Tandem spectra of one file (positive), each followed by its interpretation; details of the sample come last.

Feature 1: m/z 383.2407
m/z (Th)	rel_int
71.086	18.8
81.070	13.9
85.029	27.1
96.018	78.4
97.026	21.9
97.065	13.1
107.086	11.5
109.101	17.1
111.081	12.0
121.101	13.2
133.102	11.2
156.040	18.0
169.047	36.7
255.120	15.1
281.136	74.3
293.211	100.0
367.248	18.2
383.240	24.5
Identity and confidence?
Likely formula C19H36O6 ([M+Na]+, ion C19H36NaO6+). Another ion of the same compound would help confirm this. Estimated probability 0.91. RT = 291 s.
Fragment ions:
  m/z 383.240 C19H36NaO6+ (precursor)
  m/z 293.211 C18H29O3+ (loss of CH7NaO3)
  m/z 281.136 C13H22NaO5+ (loss of C6H14O)
  m/z 255.120 C11H20NaO5+ (loss of C8H16O)
  m/z 169.047 C6H10NaO4+
  m/z 133.102 C10H13+
  m/z 121.101 C9H13+
  m/z 111.081 C7H11O+
  m/z 109.101 C8H13+
  m/z 107.086 C8H11+
  m/z 97.065 C6H9O+
  m/z 97.026 C3H6NaO2+
  m/z 85.029 C4H5O2+
  m/z 81.070 C6H9+
  m/z 71.086 C5H11+

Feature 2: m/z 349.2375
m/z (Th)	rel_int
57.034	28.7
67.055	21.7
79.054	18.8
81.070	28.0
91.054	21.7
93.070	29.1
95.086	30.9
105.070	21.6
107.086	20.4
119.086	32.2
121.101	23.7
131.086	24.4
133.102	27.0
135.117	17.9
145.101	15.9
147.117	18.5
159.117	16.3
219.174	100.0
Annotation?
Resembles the [M+H]+ spectrum of Grindelic acid (CC1=CCC2C(C)(C)CCCC2(C)C12CCC(C)(CC(=O)O)O2, m/z 321.2424); the precursor differs by +CO. (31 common, 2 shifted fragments) Likely C21H32O4, observed as [M+H]+. The formula is firmer than the structure. RT = 290 s.
Fragment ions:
  m/z 159.117 C12H15+ (loss of C9H18O4)
  m/z 147.117 C11H15+
  m/z 145.101 C11H13+
  m/z 135.117 C10H15+
  m/z 133.102 C10H13+
  m/z 131.086 C10H11+
  m/z 121.101 C9H13+
  m/z 119.086 C9H11+
  m/z 107.086 C8H11+
  m/z 105.070 C8H9+
  m/z 95.086 C7H11+
  m/z 93.070 C7H9+
  m/z 91.054 C7H7+
  m/z 81.070 C6H9+
  m/z 79.054 C6H7+
  m/z 67.055 C5H7+

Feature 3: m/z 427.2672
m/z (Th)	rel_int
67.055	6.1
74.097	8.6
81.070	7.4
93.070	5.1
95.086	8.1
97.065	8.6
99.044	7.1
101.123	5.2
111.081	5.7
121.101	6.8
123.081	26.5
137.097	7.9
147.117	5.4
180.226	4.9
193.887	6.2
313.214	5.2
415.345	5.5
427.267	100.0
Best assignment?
Likely formula C21H40O7 ([M+Na]+, ion C21H40NaO7+). Class: Fatty Acyls. Another ion of the same compound would help confirm this. Estimated probability 0.92. RT = 249 s.
Fragment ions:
  m/z 427.267 C21H40NaO7+ (precursor)
  m/z 147.117 C11H15+
  m/z 137.097 C9H13O+
  m/z 123.081 C8H11O+
  m/z 121.101 C9H13+
  m/z 111.081 C7H11O+
  m/z 99.044 C5H7O2+
  m/z 97.065 C6H9O+
  m/z 95.086 C7H11+
  m/z 93.070 C7H9+
  m/z 81.070 C6H9+
  m/z 67.055 C5H7+

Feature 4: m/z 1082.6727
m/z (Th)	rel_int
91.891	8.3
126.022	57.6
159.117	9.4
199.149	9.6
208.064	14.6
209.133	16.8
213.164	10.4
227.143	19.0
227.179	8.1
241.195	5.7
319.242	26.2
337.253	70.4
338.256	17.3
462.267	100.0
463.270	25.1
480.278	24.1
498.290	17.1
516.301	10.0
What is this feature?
No annotation. RT = 215 s

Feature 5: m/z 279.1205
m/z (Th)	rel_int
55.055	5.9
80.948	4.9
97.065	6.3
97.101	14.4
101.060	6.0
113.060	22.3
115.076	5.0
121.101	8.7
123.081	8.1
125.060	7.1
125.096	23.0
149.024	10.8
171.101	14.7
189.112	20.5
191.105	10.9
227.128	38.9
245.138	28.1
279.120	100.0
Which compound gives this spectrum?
Composition C13H20NaO5+; not identified further. Another ion of the same compound would help confirm this. Estimated probability 0.97. RT = 174 s.
Fragment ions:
  m/z 279.120 C13H20NaO5+ (precursor)
  m/z 227.128 C12H19O4+ (loss of CHNaO)
  m/z 191.105 C10H16NaO2+ (loss of C3H4O3)
  m/z 189.112 C9H17O4+ (loss of C4H3NaO)
  m/z 171.101 C9H15O3+ (loss of C4H5NaO2)
  m/z 149.024 C8H5O3+ (loss of C5H15NaO2)
  m/z 125.096 C8H13O+ (loss of C5H7NaO4)
  m/z 125.060 C7H9O2+ (loss of C6H11NaO3)
  m/z 123.081 C8H11O+ (loss of C5H9NaO4)
  m/z 121.101 C9H13+ (loss of C4H7NaO5)
  m/z 115.076 C6H11O2+ (loss of C7H9NaO3)
  m/z 113.060 C6H9O2+ (loss of C7H11NaO3)
  m/z 101.060 C5H9O2+ (loss of C8H11NaO3)
  m/z 97.101 C7H13+ (loss of C6H7NaO5)
  m/z 97.065 C6H9O+ (loss of C7H11NaO4)
  m/z 55.055 C4H7+

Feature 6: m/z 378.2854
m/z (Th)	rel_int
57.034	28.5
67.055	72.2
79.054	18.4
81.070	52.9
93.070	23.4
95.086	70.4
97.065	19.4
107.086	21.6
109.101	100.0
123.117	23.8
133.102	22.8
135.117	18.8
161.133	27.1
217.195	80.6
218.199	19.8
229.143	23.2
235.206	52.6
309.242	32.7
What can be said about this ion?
Likely formula C19H36O6 ([M+NH4]+, ion C19H40NO6+). Estimated probability 0.97. RT = 292 s.
Fragment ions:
  m/z 235.206 C16H27O+ (loss of C3H13NO5)
  m/z 217.195 C16H25+ (loss of C3H15NO6)
  m/z 161.133 C12H17+
  m/z 135.117 C10H15+
  m/z 133.102 C10H13+
  m/z 123.117 C9H15+
  m/z 109.101 C8H13+
  m/z 107.086 C8H11+
  m/z 97.065 C6H9O+
  m/z 95.086 C7H11+
  m/z 93.070 C7H9+
  m/z 81.070 C6H9+
  m/z 79.054 C6H7+
  m/z 67.055 C5H7+
  m/z 57.034 C3H5O+

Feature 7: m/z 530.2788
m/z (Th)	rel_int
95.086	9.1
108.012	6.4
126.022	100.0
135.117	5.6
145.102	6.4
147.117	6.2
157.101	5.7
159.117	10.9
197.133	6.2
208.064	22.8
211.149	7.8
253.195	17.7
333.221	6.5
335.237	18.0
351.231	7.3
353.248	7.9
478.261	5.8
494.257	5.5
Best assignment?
Level 3: related to the [M+H]+ ion of taurohyocholic acid, CC(CCC(=O)NCCS(=O)(=O)O)C1CCC2C3C(O)C(O)C4CC(O)CCC4(C)C3CCC12C, with +O -H2 (+13.9793 Da). 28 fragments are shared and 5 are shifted. So [M+H]+ of C26H43NO8S. The link is tentative. RT = 187 s.
Fragment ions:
  m/z 351.231 C24H31O2+ (loss of C2H13NO6S)
  m/z 333.221 C24H29O+ (loss of C2H15NO7S)
  m/z 211.149 C16H19+
  m/z 208.064 C7H14NO4S+
  m/z 197.133 C15H17+
  m/z 159.117 C12H15+
  m/z 157.101 C12H13+
  m/z 147.117 C11H15+
  m/z 145.102 C11H13+
  m/z 135.117 C10H15+
  m/z 126.022 C2H8NO3S+
  m/z 108.012 C2H6NO2S+
  m/z 95.086 C7H11+

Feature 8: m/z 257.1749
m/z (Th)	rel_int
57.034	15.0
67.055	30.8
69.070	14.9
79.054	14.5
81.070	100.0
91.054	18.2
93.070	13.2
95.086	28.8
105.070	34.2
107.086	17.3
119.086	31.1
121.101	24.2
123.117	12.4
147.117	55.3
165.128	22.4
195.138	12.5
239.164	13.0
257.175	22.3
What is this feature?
Level 3: related to FA 12:2;O2, with +C2H4 (+28.0313 Da). 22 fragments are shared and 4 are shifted. So [M+H]+ of C14H24O4. Most simply C2H4 more (chain two carbons longer, or two methyls), position undetermined. The formula is firmer than the structure. RT = 199 s.
Fragment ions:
  m/z 257.175 C14H25O4+ (precursor)
  m/z 165.128 C11H17O+ (loss of C3H8O3)
  m/z 147.117 C11H15+ (loss of C3H10O4)
  m/z 123.117 C9H15+ (loss of C5H10O4)
  m/z 121.101 C9H13+ (loss of C5H12O4)
  m/z 119.086 C9H11+ (loss of C5H14O4)
  m/z 107.086 C8H11+ (loss of C6H14O4)
  m/z 105.070 C8H9+ (loss of C6H16O4)
  m/z 95.086 C7H11+ (loss of C7H14O4)
  m/z 93.070 C7H9+ (loss of C7H16O4)
  m/z 91.054 C7H7+ (loss of C7H18O4)
  m/z 81.070 C6H9+ (loss of C8H16O4)
  m/z 79.054 C6H7+ (loss of C8H18O4)
  m/z 69.070 C5H9+ (loss of C9H16O4)
  m/z 67.055 C5H7+ (loss of C9H18O4)
  m/z 57.034 C3H5O+

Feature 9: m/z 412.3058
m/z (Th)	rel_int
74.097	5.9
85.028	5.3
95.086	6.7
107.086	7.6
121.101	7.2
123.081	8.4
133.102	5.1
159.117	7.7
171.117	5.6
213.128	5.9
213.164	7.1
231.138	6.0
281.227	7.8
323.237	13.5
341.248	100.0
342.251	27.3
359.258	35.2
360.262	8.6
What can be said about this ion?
Composition C23H42NO5+; not identified further. Class: Steroids and steroid derivatives. Estimated probability 1.00. RT = 239 s.
Fragment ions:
  m/z 359.258 C23H35O3+ (loss of 2 H2O + NH3)
  m/z 341.248 C23H33O2+ (loss of H9NO3)
  m/z 323.237 C23H31O+ (loss of H11NO4)
  m/z 281.227 C21H29+ (loss of C2H13NO5)
  m/z 213.164 C16H21+ (loss of C7H21NO5)
  m/z 213.128 C15H17O+ (loss of C8H25NO4)
  m/z 171.117 C13H15+
  m/z 159.117 C12H15+
  m/z 133.102 C10H13+
  m/z 123.081 C8H11O+
  m/z 121.101 C9H13+
  m/z 107.086 C8H11+
  m/z 95.086 C7H11+
  m/z 85.028 C4H5O2+

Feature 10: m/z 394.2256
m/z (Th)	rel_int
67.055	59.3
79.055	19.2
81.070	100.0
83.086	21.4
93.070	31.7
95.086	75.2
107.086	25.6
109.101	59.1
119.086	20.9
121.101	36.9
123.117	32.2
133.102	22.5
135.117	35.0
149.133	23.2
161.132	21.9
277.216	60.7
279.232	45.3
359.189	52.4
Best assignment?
Likely formula C18H32O6S ([M+NH4]+, ion C18H36NO6S+). Class: Fatty Acyls. Estimated probability 0.91. RT = 239 s.
Fragment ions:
  m/z 359.189 C18H31O5S+ (loss of H2O + NH3)
  m/z 161.132 C12H17+
  m/z 149.133 C11H17+
  m/z 135.117 C10H15+
  m/z 133.102 C10H13+
  m/z 123.117 C9H15+
  m/z 121.101 C9H13+
  m/z 119.086 C9H11+
  m/z 109.101 C8H13+
  m/z 107.086 C8H11+
  m/z 95.086 C7H11+
  m/z 93.070 C7H9+
  m/z 83.086 C6H11+
  m/z 81.070 C6H9+
  m/z 79.055 C6H7+
  m/z 67.055 C5H7+

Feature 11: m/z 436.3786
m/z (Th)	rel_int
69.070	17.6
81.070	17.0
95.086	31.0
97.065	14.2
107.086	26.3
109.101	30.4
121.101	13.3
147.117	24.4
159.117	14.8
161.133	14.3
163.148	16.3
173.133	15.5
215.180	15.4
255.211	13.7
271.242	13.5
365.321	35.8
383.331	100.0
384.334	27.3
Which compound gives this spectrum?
Level 3: related to the [M+NH4]+ ion of 24-oxocholesterol (LMST01010133), CC(C)C(=O)CCC(C)C1CCC2C3CC=C4CC(O)CCC4(C)C3CCC12C, with +H2O (+18.0106 Da). (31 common, 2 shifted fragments) Ion formula C27H50NO3+. Treat the relationship as a lead only. RT = 273 s.
Fragment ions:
  m/z 383.331 C27H43O+ (loss of 2 H2O + NH3)
  m/z 365.321 C27H41+ (loss of H9NO3)
  m/z 215.180 C16H23+
  m/z 173.133 C13H17+
  m/z 163.148 C12H19+
  m/z 161.133 C12H17+
  m/z 159.117 C12H15+
  m/z 147.117 C11H15+
  m/z 121.101 C9H13+
  m/z 109.101 C8H13+
  m/z 107.086 C8H11+
  m/z 95.086 C7H11+
  m/z 81.070 C6H9+
  m/z 69.070 C5H9+

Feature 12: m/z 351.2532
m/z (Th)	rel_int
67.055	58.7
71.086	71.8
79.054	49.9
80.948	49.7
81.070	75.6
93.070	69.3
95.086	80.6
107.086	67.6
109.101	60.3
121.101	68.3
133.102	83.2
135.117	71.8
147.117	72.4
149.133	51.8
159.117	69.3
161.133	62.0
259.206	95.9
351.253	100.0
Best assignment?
Composition C21H35O4+; not identified further. Estimated probability 1.00. RT = 280 s.
Fragment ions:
  m/z 351.253 C21H35O4+ (precursor)
  m/z 259.206 C18H27O+ (loss of C3H8O3)
  m/z 161.133 C12H17+ (loss of C9H18O4)
  m/z 159.117 C12H15+ (loss of C9H20O4)
  m/z 149.133 C11H17+
  m/z 147.117 C11H15+
  m/z 135.117 C10H15+
  m/z 133.102 C10H13+
  m/z 121.101 C9H13+
  m/z 109.101 C8H13+
  m/z 107.086 C8H11+
  m/z 95.086 C7H11+
  m/z 93.070 C7H9+
  m/z 81.070 C6H9+
  m/z 79.054 C6H7+
  m/z 71.086 C5H11+
  m/z 67.055 C5H7+

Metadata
Organism: Mus musculus
Instrument: Q Exactive
Preparation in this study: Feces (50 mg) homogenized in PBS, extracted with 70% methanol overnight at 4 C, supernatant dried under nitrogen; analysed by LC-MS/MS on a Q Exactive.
Run details: material: feces; treatment: mono-colonized with Ruminococcus gnavus
Title: Mono-Colonized GF Reporter Mice
